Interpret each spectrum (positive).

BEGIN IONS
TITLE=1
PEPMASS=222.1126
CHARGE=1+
78.0390 1
91.0544 12 C7H7+
119.0492 42 C8H7O+
135.0441 10 C8H7O2+ (loss of C4H9NO)
153.9804 2
163.0391 24 C9H7O3+ (loss of C3H9N)
163.0755 2 C10H11O2+ (loss of C2H5NO)
175.9625 2
178.1227 40 C11H16NO+ (loss of CO2)
198.9791 3
222.1127 100 precursor
END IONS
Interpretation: The ion is C12H16NO3+. It comes off at 0.5 min.

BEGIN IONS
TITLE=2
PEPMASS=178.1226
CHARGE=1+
91.0543 11 C7H7+ (loss of C4H9NO)
97.0077 2
106.9921 3
108.9961 2
113.9636 2
119.0492 39 C8H7O+ (loss of C3H9N)
125.0027 4
127.0068 2
128.9510 1
129.9530 2
131.9742 1
135.9452 1
147.9630 1
160.0074 2
173.0055 1
178.1227 100 precursor
END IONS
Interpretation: The ion is C11H16NO+. It comes off at 0.5 min.
Structure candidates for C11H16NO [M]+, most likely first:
- trimethyl(phenacyl)azanium, C[N+](C)(C)CC(=O)c1ccccc1, p=0.20
- something else, p=0.80

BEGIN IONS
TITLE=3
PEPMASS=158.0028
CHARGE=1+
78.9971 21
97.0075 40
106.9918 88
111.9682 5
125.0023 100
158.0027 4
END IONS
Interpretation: Unassigned. It comes off at 0.6 min.

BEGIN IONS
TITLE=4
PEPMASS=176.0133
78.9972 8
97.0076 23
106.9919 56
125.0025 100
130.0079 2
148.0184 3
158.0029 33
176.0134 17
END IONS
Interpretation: No confident match or formula. It comes off at 0.6 min.

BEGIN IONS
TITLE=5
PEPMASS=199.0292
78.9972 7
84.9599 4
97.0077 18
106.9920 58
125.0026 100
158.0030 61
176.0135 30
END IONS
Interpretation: Unknown. It comes off at 0.6 min.

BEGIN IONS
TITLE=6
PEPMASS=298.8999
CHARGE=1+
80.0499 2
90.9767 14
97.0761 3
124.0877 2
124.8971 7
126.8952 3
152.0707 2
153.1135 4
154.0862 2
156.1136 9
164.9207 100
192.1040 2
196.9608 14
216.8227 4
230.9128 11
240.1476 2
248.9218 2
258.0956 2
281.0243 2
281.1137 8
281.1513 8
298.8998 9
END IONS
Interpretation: Not annotated. It comes off at 0.6 min.

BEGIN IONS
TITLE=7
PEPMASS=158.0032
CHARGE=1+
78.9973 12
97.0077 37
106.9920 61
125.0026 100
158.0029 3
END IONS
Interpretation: No confident match or formula. It comes off at 0.7 min.

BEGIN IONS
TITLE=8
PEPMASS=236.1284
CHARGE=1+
84.0446 8 C4H6NO+
86.0602 2 C4H8NO+
88.0758 3 C4H10NO+
96.0445 3 C5H6NO+
97.0286 3 C5H5O2+
98.0602 4 C5H8NO+
99.0442 1
100.0757 1
109.0285 1
111.0442 1
116.0709 1
118.0499 1
121.0761 2
126.0551 25 C6H8NO2+
127.0392 1
132.1019 2 C6H14NO2+
138.0551 38 C7H8NO2+ (loss of C6H10O)
140.0705 1
141.0547 1
144.0657 13 C6H10NO3+ (loss of C7H8)
146.0814 3 C6H12NO3+ (loss of C7H6)
158.0817 1
162.0918 1
168.0657 10 C8H10NO3+ (loss of C5H8)
176.1074 2 C11H14NO+ (loss of C2H4O2)
177.0545 2 C10H9O3+ (loss of C3H9N)
186.0762 9
190.1228 1
192.1013 2 C11H14NO2+ (loss of C2H4O)
204.0868 10
204.1229 2
218.0828 1
218.1014 1
218.1189 6
218.1539 1
236.1281 100 precursor
END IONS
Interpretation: The ion is C13H18NO3+. It comes off at 0.7 min.

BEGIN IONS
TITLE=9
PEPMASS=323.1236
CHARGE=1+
83.0493 2 C5H7O+
85.0287 3 C4H5O2+
99.0439 2 C5H7O2+
110.0603 2 C6H8NO+
111.0444 1 C6H7O2+
124.0759 2 C7H10NO+
138.0552 2 C7H8NO2+
162.0912 1 C10H12NO+
168.0661 1 C8H10NO3+
188.1069 2 C12H14NO+
189.0340 1
190.0859 2 C11H12NO2+
216.1022 2 C13H14NO2+
217.0981 1 C12H13N2O2+
233.1279 3 C13H17N2O2+ (loss of C2H2O4)
234.1137 2 C13H16NO3+ (loss of C2H3NO3)
245.0920 2 C13H13N2O3+ (loss of C2H6O3)
259.1097 4
260.0909 2
261.1245 5 C14H17N2O3+ (loss of CH2O3)
262.1081 1 C14H16NO4+ (loss of CH3NO2)
263.1017 4
263.1359 2
273.0867 3 C14H13N2O4+ (loss of CH6O2)
277.0849 2
277.1185 9 C14H17N2O4+ (loss of CH2O2)
279.1326 4
287.1007 6
288.0863 1 C15H14NO5+ (loss of H2O + NH3)
291.0972 5 C14H15N2O5+ (loss of CH4O)
291.1335 3
305.0766 3
305.1129 27 C15H17N2O5+ (loss of H2O)
305.1490 12
306.0959 4
323.1241 100 precursor
END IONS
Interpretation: The ion is C15H19N2O6+. It comes off at 0.7 min.

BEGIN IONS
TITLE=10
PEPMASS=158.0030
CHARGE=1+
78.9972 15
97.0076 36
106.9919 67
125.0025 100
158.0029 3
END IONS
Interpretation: No confident match or formula. It comes off at 0.9 min.

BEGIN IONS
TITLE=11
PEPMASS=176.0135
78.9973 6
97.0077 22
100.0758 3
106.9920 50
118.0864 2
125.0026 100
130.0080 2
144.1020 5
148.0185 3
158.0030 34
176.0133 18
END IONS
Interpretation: Not annotated. It comes off at 0.9 min.

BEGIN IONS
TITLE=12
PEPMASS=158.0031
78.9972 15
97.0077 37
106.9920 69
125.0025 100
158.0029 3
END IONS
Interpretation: No annotation. It comes off at 1.0 min.

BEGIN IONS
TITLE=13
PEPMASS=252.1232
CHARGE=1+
85.0285 3
95.0129 4 C5H3O2+
97.0286 4 C5H5O2+
103.0390 7 C4H7O3+
111.0440 2
115.0390 3 C5H7O3+
127.0391 66 C6H7O3+
129.0548 7 C6H9O3+
135.0672 2
136.0620 13
139.0390 4 C7H7O3+
157.0502 3
158.0813 2
162.0779 23
162.0913 3 C10H12NO+ (loss of C3H6O3)
167.0346 3 C8H7O4+ (loss of C5H11N)
169.0493 2
176.1067 3 C11H14NO+ (loss of C2H4O3)
177.1149 9 C11H15NO+•
180.1019 4 C10H14NO2+ (loss of C3H4O2)
185.0444 5
188.0564 5
192.0517 11
192.1012 3 C11H14NO2+ (loss of C2H4O2)
199.0604 6
206.0667 7
206.1169 3 C12H16NO2+ (loss of CH2O2)
216.1020 2
220.0974 2
220.1181 5
229.0292 7
234.0622 5
234.1124 29 C13H16NO3+ (loss of H2O)
235.0809 5
235.1084 2
252.1235 100 precursor
END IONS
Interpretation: The ion is C13H18NO4+. It comes off at 1.0 min.

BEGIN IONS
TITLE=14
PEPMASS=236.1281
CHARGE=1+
83.0492 1 C5H7O+
84.0446 3 C4H6NO+
86.0601 1 C4H8NO+
98.0601 2 C5H8NO+
99.0443 1 C5H7O2+
111.0440 2 C6H7O2+
116.0706 1 C5H10NO2+
118.0498 1 C4H8NO3+
126.0549 7 C6H8NO2+
128.0709 2 C6H10NO2+
138.0550 4 C7H8NO2+ (loss of C6H10O)
140.0707 1 C7H10NO2+ (loss of C6H8O)
141.0547 1 C7H9O3+ (loss of C6H9N)
143.0698 1 C7H11O3+ (loss of C6H7N)
144.0653 3 C6H10NO3+ (loss of C7H8)
146.0813 1 C6H12NO3+ (loss of C7H6)
146.0964 1 C10H12N+ (loss of C3H6O3)
160.0965 1 C7H14NO3+ (loss of C6H4)
168.0658 2 C8H10NO3+ (loss of C5H8)
172.1116 1 C12H14N+ (loss of CH2O2 + H2O)
174.0908 1 C11H12NO+ (loss of C2H6O2)
176.0707 1 C10H10NO2+ (loss of C3H8O)
176.1068 2 C11H14NO+ (loss of C2H4O2)
186.0756 2
190.0868 2 C11H12NO2+ (loss of C2H6O)
190.1227 1 C12H16NO+ (loss of CH2O2)
192.1011 2
200.1069 2 C13H14NO+ (loss of 2 H2O)
204.0671 1
204.0864 3
204.1228 1
212.9644 2
218.0819 3
218.1186 6 C13H16NO2+ (loss of H2O)
218.1536 1
236.1279 100 precursor
END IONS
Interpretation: The ion is C13H18NO3+. It comes off at 1.0 min.

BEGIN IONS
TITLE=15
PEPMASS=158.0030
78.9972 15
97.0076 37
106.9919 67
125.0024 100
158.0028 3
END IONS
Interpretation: No confident match or formula. It comes off at 1.1 min.

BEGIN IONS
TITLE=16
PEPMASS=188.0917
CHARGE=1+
82.0654 7 C5H8N+
83.0493 23 C5H7O+
84.0446 100 C4H6NO+
85.0285 30 C4H5O2+
86.0602 9 C4H8NO+
87.0442 5 C4H7O2+
96.0444 5 C5H6NO+ (loss of C3H8O3)
97.0286 2
98.0601 4 C5H8NO+ (loss of C3H6O3)
100.0757 4
102.0549 3
110.0601 14 C6H8NO+ (loss of C2H6O3)
111.0441 42 C6H7O2+ (loss of C2H7NO2)
114.0550 7 C5H8NO2+ (loss of C3H6O2)
124.0757 2
126.0550 31 C6H8NO2+ (loss of C2H6O2)
128.0706 63 C6H10NO2+ (loss of C2H4O2)
129.0547 10 C6H9O3+ (loss of C2H5NO)
146.0812 13 C6H12NO3+ (loss of C2H2O)
152.0706 6 C8H10NO2+ (loss of 2 H2O)
156.0656 5 C7H10NO3+ (loss of CH4O)
165.0340 2
170.0812 29 C8H12NO3+ (loss of H2O)
170.1176 2
188.0915 30 precursor
END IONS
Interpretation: The ion is C8H14NO4+. Class: Organooxygen compounds. May be an in-source fragment. It comes off at 1.1 min.

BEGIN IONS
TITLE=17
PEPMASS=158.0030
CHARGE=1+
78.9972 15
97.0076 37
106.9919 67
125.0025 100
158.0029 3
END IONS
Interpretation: Unknown. It comes off at 1.2 min.

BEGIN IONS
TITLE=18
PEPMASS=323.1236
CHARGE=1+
83.0493 1 C5H7O+
85.0285 2 C4H5O2+
87.0443 2 C4H7O2+
97.0286 2 C5H5O2+
99.0442 2 C5H7O2+
111.0441 2 C6H7O2+
127.0388 2 C6H7O3+
150.0549 1 C8H8NO2+
152.0708 1 C8H10NO2+
155.0339 2 C7H7O4+
168.0657 1 C8H10NO3+
180.1137 1
188.1071 1 C12H14NO+
216.1018 2 C13H14NO2+
232.0964 1 C13H14NO3+ (loss of C2H5NO3)
233.1288 1 C13H17N2O2+ (loss of C2H2O4)
234.1122 1 C13H16NO3+ (loss of C2H3NO3)
259.1056 3 C11H17NO6+•
260.0912 3 C14H14NO4+ (loss of CH5NO2)
261.1230 4 C14H17N2O3+ (loss of CH2O3)
262.1084 2 C14H16NO4+ (loss of CH3NO2)
263.1023 3 C13H15N2O4+ (loss of C2H4O2)
277.0837 1
277.1177 7 C14H17N2O4+ (loss of CH2O2)
278.1024 3 C14H16NO5+ (loss of CH3NO)
279.1334 3 C14H19N2O4+ (loss of CO2)
287.1017 6
287.1378 4
288.0868 1 C15H14NO5+ (loss of H2O + NH3)
291.0971 2 C14H15N2O5+ (loss of CH4O)
291.1637 1
305.0746 3
305.1125 19 C15H17N2O5+ (loss of H2O)
305.1491 16
306.0972 4 C15H16NO6+ (loss of NH3)
323.1243 100 precursor
END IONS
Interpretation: The ion is C15H19N2O6+. It comes off at 1.2 min.

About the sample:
Source given for the study: environmental samples
Instrument: Q-Exactive
Preparation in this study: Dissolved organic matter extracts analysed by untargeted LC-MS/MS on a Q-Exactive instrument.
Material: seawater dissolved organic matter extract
Method: Q-Exactive LC-MS/MS
Study: DOM Scripps Pier - 02162016
Keywords: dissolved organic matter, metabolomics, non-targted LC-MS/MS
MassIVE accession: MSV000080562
